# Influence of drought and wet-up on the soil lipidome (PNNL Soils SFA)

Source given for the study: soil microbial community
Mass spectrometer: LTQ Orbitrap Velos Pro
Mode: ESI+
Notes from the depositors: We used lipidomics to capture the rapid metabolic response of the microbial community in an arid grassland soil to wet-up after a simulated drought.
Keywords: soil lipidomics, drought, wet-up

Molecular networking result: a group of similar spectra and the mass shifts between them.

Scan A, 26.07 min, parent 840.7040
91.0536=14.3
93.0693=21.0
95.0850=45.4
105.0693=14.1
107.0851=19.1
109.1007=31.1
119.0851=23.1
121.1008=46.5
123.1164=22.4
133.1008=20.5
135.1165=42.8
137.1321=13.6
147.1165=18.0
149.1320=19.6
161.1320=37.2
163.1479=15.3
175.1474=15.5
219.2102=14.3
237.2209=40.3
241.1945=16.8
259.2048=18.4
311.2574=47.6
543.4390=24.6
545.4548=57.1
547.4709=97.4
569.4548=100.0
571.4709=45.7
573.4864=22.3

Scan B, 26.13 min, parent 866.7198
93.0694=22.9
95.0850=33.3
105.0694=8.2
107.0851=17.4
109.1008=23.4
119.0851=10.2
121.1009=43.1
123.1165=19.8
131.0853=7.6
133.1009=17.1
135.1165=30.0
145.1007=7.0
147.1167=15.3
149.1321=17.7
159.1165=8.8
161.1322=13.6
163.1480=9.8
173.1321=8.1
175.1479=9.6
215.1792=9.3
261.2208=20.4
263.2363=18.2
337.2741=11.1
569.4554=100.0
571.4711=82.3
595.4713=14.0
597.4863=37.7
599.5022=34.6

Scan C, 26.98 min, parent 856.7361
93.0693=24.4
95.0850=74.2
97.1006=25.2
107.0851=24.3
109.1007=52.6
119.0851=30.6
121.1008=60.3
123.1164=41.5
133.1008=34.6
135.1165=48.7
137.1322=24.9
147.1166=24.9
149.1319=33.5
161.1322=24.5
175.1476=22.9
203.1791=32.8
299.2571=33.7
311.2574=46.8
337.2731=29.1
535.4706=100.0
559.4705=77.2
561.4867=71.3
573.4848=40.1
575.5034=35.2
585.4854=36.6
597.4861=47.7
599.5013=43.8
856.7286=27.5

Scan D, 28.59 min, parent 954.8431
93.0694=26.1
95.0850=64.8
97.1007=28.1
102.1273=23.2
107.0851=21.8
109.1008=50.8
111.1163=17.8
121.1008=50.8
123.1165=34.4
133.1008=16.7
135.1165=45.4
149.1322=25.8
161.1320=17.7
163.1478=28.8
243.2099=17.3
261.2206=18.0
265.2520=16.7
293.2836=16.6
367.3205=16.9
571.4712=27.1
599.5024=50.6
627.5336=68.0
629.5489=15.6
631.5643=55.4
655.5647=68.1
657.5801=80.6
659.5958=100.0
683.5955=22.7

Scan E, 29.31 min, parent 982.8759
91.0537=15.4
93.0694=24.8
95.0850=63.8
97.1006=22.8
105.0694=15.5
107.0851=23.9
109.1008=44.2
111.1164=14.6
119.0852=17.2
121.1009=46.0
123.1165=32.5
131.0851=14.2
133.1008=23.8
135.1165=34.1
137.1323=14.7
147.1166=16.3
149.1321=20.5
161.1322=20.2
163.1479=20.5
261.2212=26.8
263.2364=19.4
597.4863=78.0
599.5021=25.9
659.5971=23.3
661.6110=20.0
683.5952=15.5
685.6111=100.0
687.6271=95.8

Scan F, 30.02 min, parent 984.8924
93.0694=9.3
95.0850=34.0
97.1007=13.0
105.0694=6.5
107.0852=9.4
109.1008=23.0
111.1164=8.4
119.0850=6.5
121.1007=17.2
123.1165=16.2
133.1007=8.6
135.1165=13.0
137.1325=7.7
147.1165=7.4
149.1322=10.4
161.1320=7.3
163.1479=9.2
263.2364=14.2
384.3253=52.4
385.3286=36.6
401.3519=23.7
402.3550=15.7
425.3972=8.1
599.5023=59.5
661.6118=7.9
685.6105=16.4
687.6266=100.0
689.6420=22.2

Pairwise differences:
E = B +C8H20 (116.1561)
E = D +C2H4 (28.0328)
E = C +C9H18 (126.1398)
F = E +H2 (2.0165)
B = A +C2H2 (26.0157)

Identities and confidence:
E: [M+NH4]+ of TG 60:5, C63H112O6 (rule-based lipid annotation).
B: Assigned ions: 571.4711 C37H63O4+, 569.4554 C37H61O4+, 121.1009 C9H13+. Level 3: TG 52:7 | C55H92O6 | [M+NH4]+.
D: Composition C61H112NO6+; not identified further. Class: Glycerolipids.
C: [M+NH4]+ of TG 51:5, C54H94O6 (rule-based lipid annotation).
F: Composition C63H118NO6+; not identified further. Class: Glycerolipids.
A: Level 3: TG 50:6 | C53H90O6 | [M+NH4]+.
